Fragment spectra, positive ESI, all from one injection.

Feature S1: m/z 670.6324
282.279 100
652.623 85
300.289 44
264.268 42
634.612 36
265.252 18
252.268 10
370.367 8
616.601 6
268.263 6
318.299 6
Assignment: Ion C41H84NO5+, likely [M+H]+ of C41H83NO5; structure open. RT = 24.4 min.
Peak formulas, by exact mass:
  m/z 252.268 C17H34N+
  m/z 264.268 C18H34N+
  m/z 265.252 C18H33O+
  m/z 268.263 C17H34NO+
  m/z 282.279 C18H36NO+
  m/z 300.289 C18H38NO2+
  m/z 318.299 C18H40NO3+
  m/z 370.367 C23H48NO2+
  m/z 616.601 C41H78NO2+ (3 H2O lost)
  m/z 634.612 C41H80NO3+ (2 H2O lost)
  m/z 652.623 C41H82NO4+ (H2O lost)

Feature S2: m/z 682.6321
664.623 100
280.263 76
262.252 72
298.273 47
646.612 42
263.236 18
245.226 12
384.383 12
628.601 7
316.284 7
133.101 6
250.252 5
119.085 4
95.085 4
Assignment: Ion C42H84NO5+, likely [M+H]+ of C42H83NO5; structure open. RT = 24.5 min.
Peak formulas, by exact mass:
  m/z 95.085 C7H11+
  m/z 119.085 C9H11+
  m/z 133.101 C10H13+
  m/z 245.226 C18H29+
  m/z 250.252 C17H32N+
  m/z 262.252 C18H32N+
  m/z 263.236 C18H31O+
  m/z 280.263 C18H34NO+
  m/z 298.273 C18H36NO2+
  m/z 316.284 C18H38NO3+
  m/z 384.383 C24H50NO2+
  m/z 628.601 C42H78NO2+ (3 H2O lost)
  m/z 646.612 C42H80NO3+ (2 H2O lost)
  m/z 664.623 C42H82NO4+ (H2O lost)

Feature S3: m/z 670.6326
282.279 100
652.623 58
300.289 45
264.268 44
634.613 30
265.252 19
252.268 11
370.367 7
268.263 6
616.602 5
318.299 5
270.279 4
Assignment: Ion C41H84NO5+, likely [M+H]+ of C41H83NO5; structure open. RT = 24.6 min.
Peak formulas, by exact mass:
  m/z 252.268 C17H34N+
  m/z 264.268 C18H34N+
  m/z 265.252 C18H33O+
  m/z 268.263 C17H34NO+
  m/z 270.279 C17H36NO+
  m/z 282.279 C18H36NO+
  m/z 300.289 C18H38NO2+
  m/z 318.299 C18H40NO3+
  m/z 370.367 C23H48NO2+
  m/z 616.602 C41H78NO2+ (3 H2O lost)
  m/z 634.613 C41H80NO3+ (2 H2O lost)
  m/z 652.623 C41H82NO4+ (H2O lost)

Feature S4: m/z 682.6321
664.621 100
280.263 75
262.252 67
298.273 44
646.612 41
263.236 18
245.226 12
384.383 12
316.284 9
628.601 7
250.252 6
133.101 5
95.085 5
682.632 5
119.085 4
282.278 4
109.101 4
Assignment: Ion C42H84NO5+, likely [M+H]+ of C42H83NO5; structure open. RT = 24.6 min.
Peak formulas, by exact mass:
  m/z 95.085 C7H11+
  m/z 109.101 C8H13+
  m/z 119.085 C9H11+
  m/z 133.101 C10H13+
  m/z 245.226 C18H29+
  m/z 250.252 C17H32N+
  m/z 262.252 C18H32N+
  m/z 263.236 C18H31O+
  m/z 280.263 C18H34NO+
  m/z 282.278 C18H36NO+
  m/z 298.273 C18H36NO2+
  m/z 316.284 C18H38NO3+
  m/z 384.383 C24H50NO2+
  m/z 628.601 C42H78NO2+ (3 H2O lost)
  m/z 646.612 C42H80NO3+ (2 H2O lost)
  m/z 664.621 C42H82NO4+ (H2O lost)
  m/z 682.632 C42H84NO5+ (precursor)

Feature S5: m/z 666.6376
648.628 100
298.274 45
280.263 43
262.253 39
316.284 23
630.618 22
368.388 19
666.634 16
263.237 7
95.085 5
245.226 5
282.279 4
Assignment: The ion is C42H84NO4+. RT = 24.7 min.
Peak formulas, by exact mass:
  m/z 95.085 C7H11+
  m/z 245.226 C18H29+
  m/z 262.253 C18H32N+
  m/z 263.237 C18H31O+
  m/z 280.263 C18H34NO+
  m/z 282.279 C18H36NO+
  m/z 298.274 C18H36NO2+
  m/z 316.284 C18H38NO3+
  m/z 368.388 C24H50NO+
  m/z 630.618 C42H80NO2+ (2 H2O lost)
  m/z 648.628 C42H82NO3+ (H2O lost)
  m/z 666.634 C42H84NO4+ (precursor)

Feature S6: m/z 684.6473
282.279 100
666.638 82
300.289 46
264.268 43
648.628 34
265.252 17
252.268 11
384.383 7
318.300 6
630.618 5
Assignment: Ion C42H86NO5+, likely [M+H]+ of C42H85NO5; structure open. RT = 24.8 min.
Peak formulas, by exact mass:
  m/z 252.268 C17H34N+
  m/z 264.268 C18H34N+
  m/z 265.252 C18H33O+
  m/z 282.279 C18H36NO+
  m/z 300.289 C18H38NO2+
  m/z 318.300 C18H40NO3+
  m/z 384.383 C24H50NO2+
  m/z 630.618 C42H80NO2+ (3 H2O lost)
  m/z 648.628 C42H82NO3+ (2 H2O lost)
  m/z 666.638 C42H84NO4+ (H2O lost)

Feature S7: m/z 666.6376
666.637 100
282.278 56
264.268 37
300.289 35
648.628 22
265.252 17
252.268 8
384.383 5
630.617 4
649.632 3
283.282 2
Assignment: Lipid Cer 42:1;O3 (C42H83NO4, [M+H]+), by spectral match. May be an in-source fragment of S6. RT = 24.8 min.
Peak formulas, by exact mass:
  m/z 252.268 C17H34N+
  m/z 264.268 C18H34N+
  m/z 265.252 C18H33O+
  m/z 282.278 C18H36NO+
  m/z 300.289 C18H38NO2+
  m/z 384.383 C24H50NO2+
  m/z 630.617 C42H80NO2+ (2 H2O lost)
  m/z 648.628 C42H82NO3+ (H2O lost)
  m/z 666.637 C42H84NO4+ (precursor)

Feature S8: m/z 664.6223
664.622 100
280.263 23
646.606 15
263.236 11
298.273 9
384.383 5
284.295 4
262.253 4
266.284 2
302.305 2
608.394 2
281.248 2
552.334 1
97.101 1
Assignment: The ion is C42H82NO4+. RT = 24.9 min.
Peak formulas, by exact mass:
  m/z 97.101 C7H13+
  m/z 262.253 C18H32N+
  m/z 263.236 C18H31O+
  m/z 266.284 C18H36N+
  m/z 280.263 C18H34NO+
  m/z 281.248 C18H33O2+
  m/z 284.295 C18H38NO+
  m/z 298.273 C18H36NO2+
  m/z 302.305 C18H40NO2+
  m/z 384.383 C24H50NO2+
  m/z 664.622 C42H82NO4+ (precursor)

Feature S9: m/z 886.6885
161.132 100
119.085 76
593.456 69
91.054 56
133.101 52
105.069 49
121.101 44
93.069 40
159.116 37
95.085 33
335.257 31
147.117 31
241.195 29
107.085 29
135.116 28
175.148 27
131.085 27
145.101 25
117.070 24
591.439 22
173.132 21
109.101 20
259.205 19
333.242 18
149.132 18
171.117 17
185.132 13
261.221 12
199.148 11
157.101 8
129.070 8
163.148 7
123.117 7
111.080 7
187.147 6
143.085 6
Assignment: Level 3: TG 54:11 | C57H88O6 | [M+NH4]+. RT = 24.9 min.
Peak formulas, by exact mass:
  m/z 91.054 C7H7+
  m/z 93.069 C7H9+
  m/z 95.085 C7H11+
  m/z 105.069 C8H9+
  m/z 107.085 C8H11+
  m/z 109.101 C8H13+
  m/z 111.080 C7H11O+
  m/z 117.070 C9H9+
  m/z 119.085 C9H11+
  m/z 121.101 C9H13+
  m/z 123.117 C9H15+
  m/z 129.070 C10H9+
  m/z 131.085 C10H11+
  m/z 133.101 C10H13+
  m/z 135.116 C10H15+
  m/z 143.085 C11H11+
  m/z 145.101 C11H13+
  m/z 147.117 C11H15+
  m/z 149.132 C11H17+
  m/z 157.101 C12H13+
  m/z 159.116 C12H15+
  m/z 161.132 C12H17+
  m/z 163.148 C12H19+
  m/z 171.117 C13H15+
  m/z 173.132 C13H17+
  m/z 175.148 C13H19+
  m/z 185.132 C14H17+
  m/z 187.147 C14H19+
  m/z 199.148 C15H19+
  m/z 241.195 C18H25+
  m/z 259.205 C18H27O+
  m/z 261.221 C18H29O+
  m/z 333.242 C21H33O3+
  m/z 335.257 C21H35O3+
  m/z 591.439 C39H59O4+
  m/z 593.456 C39H61O4+

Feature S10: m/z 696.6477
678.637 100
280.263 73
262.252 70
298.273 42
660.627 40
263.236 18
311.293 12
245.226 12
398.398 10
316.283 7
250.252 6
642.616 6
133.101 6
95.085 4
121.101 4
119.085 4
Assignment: Ion C43H86NO5+, likely [M+H]+ of C43H85NO5; structure open. RT = 24.9 min.
Peak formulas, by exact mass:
  m/z 95.085 C7H11+
  m/z 119.085 C9H11+
  m/z 121.101 C9H13+
  m/z 133.101 C10H13+
  m/z 245.226 C18H29+
  m/z 250.252 C17H32N+
  m/z 262.252 C18H32N+
  m/z 263.236 C18H31O+
  m/z 280.263 C18H34NO+
  m/z 298.273 C18H36NO2+
  m/z 311.293 C20H39O2+
  m/z 316.283 C18H38NO3+
  m/z 398.398 C25H52NO2+
  m/z 642.616 C43H80NO2+ (3 H2O lost)
  m/z 660.627 C43H82NO3+ (2 H2O lost)
  m/z 678.637 C43H84NO4+ (H2O lost)

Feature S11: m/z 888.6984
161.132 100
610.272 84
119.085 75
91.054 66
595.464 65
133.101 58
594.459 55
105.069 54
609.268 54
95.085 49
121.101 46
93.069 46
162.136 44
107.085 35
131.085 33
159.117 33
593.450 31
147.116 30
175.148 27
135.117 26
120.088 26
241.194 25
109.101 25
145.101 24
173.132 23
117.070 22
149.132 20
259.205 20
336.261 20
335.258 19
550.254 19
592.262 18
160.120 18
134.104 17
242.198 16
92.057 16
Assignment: Ion C57H94NO6+, likely [M+NH4]+ of C57H90O6; structure open. Class: Glycerolipids. RT = 24.9 min.
Peak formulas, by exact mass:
  m/z 91.054 C7H7+
  m/z 93.069 C7H9+
  m/z 95.085 C7H11+
  m/z 105.069 C8H9+
  m/z 107.085 C8H11+
  m/z 109.101 C8H13+
  m/z 117.070 C9H9+
  m/z 119.085 C9H11+
  m/z 121.101 C9H13+
  m/z 131.085 C10H11+
  m/z 133.101 C10H13+
  m/z 135.117 C10H15+
  m/z 145.101 C11H13+
  m/z 147.116 C11H15+
  m/z 149.132 C11H17+
  m/z 159.117 C12H15+
  m/z 161.132 C12H17+
  m/z 173.132 C13H17+
  m/z 175.148 C13H19+
  m/z 241.194 C18H25+
  m/z 259.205 C18H27O+
  m/z 335.258 C21H35O3+

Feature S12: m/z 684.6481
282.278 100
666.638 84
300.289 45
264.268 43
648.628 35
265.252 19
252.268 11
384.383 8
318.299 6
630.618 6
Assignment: Ion C42H86NO5+, likely [M+H]+ of C42H85NO5; structure open. RT = 24.9 min.
Peak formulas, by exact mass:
  m/z 252.268 C17H34N+
  m/z 264.268 C18H34N+
  m/z 265.252 C18H33O+
  m/z 282.278 C18H36NO+
  m/z 300.289 C18H38NO2+
  m/z 318.299 C18H40NO3+
  m/z 384.383 C24H50NO2+
  m/z 630.618 C42H80NO2+ (3 H2O lost)
  m/z 648.628 C42H82NO3+ (2 H2O lost)
  m/z 666.638 C42H84NO4+ (H2O lost)

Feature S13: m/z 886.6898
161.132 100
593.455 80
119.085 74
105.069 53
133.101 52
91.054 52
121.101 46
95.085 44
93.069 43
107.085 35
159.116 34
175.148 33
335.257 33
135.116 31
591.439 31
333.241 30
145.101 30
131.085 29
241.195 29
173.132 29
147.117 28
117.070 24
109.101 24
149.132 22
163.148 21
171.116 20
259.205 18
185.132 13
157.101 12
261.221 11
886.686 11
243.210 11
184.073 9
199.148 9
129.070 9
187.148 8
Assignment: Lipid: TG 54:11 (C57H88O6, [M+NH4]+). RT = 25.0 min.
Peak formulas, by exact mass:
  m/z 91.054 C7H7+
  m/z 93.069 C7H9+
  m/z 95.085 C7H11+
  m/z 105.069 C8H9+
  m/z 107.085 C8H11+
  m/z 109.101 C8H13+
  m/z 117.070 C9H9+
  m/z 119.085 C9H11+
  m/z 121.101 C9H13+
  m/z 129.070 C10H9+
  m/z 131.085 C10H11+
  m/z 133.101 C10H13+
  m/z 135.116 C10H15+
  m/z 145.101 C11H13+
  m/z 147.117 C11H15+
  m/z 149.132 C11H17+
  m/z 157.101 C12H13+
  m/z 159.116 C12H15+
  m/z 161.132 C12H17+
  m/z 163.148 C12H19+
  m/z 171.116 C13H15+
  m/z 173.132 C13H17+
  m/z 175.148 C13H19+
  m/z 185.132 C14H17+
  m/z 187.148 C14H19+
  m/z 199.148 C15H19+
  m/z 241.195 C18H25+
  m/z 243.210 C18H27+
  m/z 259.205 C18H27O+
  m/z 261.221 C18H29O+
  m/z 333.241 C21H33O3+
  m/z 335.257 C21H35O3+
  m/z 591.439 C39H59O4+
  m/z 593.455 C39H61O4+
  m/z 886.686 C57H92NO6+ (precursor)

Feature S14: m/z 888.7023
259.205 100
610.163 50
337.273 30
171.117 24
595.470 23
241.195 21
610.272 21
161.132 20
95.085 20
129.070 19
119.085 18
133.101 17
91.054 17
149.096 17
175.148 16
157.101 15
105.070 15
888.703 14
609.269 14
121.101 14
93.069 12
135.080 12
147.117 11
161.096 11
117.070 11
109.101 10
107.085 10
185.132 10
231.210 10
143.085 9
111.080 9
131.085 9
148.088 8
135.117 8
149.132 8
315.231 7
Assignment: Ion C57H94NO6+, likely [M+NH4]+ of C57H90O6; structure open. RT = 25.1 min.
Peak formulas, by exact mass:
  m/z 91.054 C7H7+
  m/z 93.069 C7H9+
  m/z 95.085 C7H11+
  m/z 105.070 C8H9+
  m/z 107.085 C8H11+
  m/z 109.101 C8H13+
  m/z 111.080 C7H11O+
  m/z 117.070 C9H9+
  m/z 119.085 C9H11+
  m/z 121.101 C9H13+
  m/z 129.070 C10H9+
  m/z 131.085 C10H11+
  m/z 133.101 C10H13+
  m/z 135.080 C9H11O+
  m/z 135.117 C10H15+
  m/z 143.085 C11H11+
  m/z 147.117 C11H15+
  m/z 149.096 C10H13O+
  m/z 149.132 C11H17+
  m/z 157.101 C12H13+
  m/z 161.096 C11H13O+
  m/z 161.132 C12H17+
  m/z 171.117 C13H15+
  m/z 175.148 C13H19+
  m/z 185.132 C14H17+
  m/z 231.210 C17H27+
  m/z 241.195 C18H25+
  m/z 259.205 C18H27O+
  m/z 315.231 C21H31O2+
  m/z 337.273 C21H37O3+
  m/z 595.470 C39H63O4+
  m/z 888.703 C57H94NO6+ (precursor)

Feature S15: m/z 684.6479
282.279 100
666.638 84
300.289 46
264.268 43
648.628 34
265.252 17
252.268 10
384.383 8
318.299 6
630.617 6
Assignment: Ion C42H86NO5+, likely [M+H]+ of C42H85NO5; structure open. RT = 25.1 min.
Peak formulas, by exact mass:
  m/z 252.268 C17H34N+
  m/z 264.268 C18H34N+
  m/z 265.252 C18H33O+
  m/z 282.279 C18H36NO+
  m/z 300.289 C18H38NO2+
  m/z 318.299 C18H40NO3+
  m/z 384.383 C24H50NO2+
  m/z 630.617 C42H80NO2+ (3 H2O lost)
  m/z 648.628 C42H82NO3+ (2 H2O lost)
  m/z 666.638 C42H84NO4+ (H2O lost)

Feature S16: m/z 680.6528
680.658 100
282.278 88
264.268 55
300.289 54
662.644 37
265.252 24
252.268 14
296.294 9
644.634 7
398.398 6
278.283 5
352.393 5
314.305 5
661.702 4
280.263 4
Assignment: The ion is C43H86NO4+. RT = 25.2 min.
Peak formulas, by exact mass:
  m/z 252.268 C17H34N+
  m/z 264.268 C18H34N+
  m/z 265.252 C18H33O+
  m/z 278.283 C19H36N+
  m/z 280.263 C18H34NO+
  m/z 282.278 C18H36NO+
  m/z 296.294 C19H38NO+
  m/z 300.289 C18H38NO2+
  m/z 314.305 C19H40NO2+
  m/z 352.393 C24H50N+
  m/z 398.398 C25H52NO2+
  m/z 644.634 C43H82NO2+ (2 H2O lost)
  m/z 662.644 C43H84NO3+ (H2O lost)
  m/z 680.658 C43H86NO4+ (precursor)

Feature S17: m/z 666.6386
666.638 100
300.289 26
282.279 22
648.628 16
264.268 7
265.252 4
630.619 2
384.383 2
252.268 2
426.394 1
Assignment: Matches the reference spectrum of Cer 42:1;O3: C42H83NO4, ion [M+H]+. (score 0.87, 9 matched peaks). RT = 25.2 min.
Peak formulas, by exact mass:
  m/z 252.268 C17H34N+
  m/z 264.268 C18H34N+
  m/z 265.252 C18H33O+
  m/z 282.279 C18H36NO+
  m/z 300.289 C18H38NO2+
  m/z 630.619 C42H80NO2+ (2 H2O lost)
  m/z 648.628 C42H82NO3+ (H2O lost)
  m/z 666.638 C42H84NO4+ (precursor)

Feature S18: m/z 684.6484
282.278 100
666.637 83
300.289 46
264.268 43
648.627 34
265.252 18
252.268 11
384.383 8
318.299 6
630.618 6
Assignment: Ion C42H86NO5+, likely [M+H]+ of C42H85NO5; structure open. RT = 25.3 min.
Peak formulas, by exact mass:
  m/z 252.268 C17H34N+
  m/z 264.268 C18H34N+
  m/z 265.252 C18H33O+
  m/z 282.278 C18H36NO+
  m/z 300.289 C18H38NO2+
  m/z 318.299 C18H40NO3+
  m/z 384.383 C24H50NO2+
  m/z 630.618 C42H80NO2+ (3 H2O lost)
  m/z 648.627 C42H82NO3+ (2 H2O lost)
  m/z 666.637 C42H84NO4+ (H2O lost)

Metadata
Source given for the study: soil microbial community
MS platform: LTQ Orbitrap Velos Pro
Preparation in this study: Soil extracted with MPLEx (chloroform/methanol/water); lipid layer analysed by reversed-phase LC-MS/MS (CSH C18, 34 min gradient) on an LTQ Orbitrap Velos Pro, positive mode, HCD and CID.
Run details: method: LC-MS/MS positive mode, reversed-phase lipidomics; material: arid grassland soil; treatment: rewetting with water to 19% gravimetric water; time: 180 min after wet-up
Title: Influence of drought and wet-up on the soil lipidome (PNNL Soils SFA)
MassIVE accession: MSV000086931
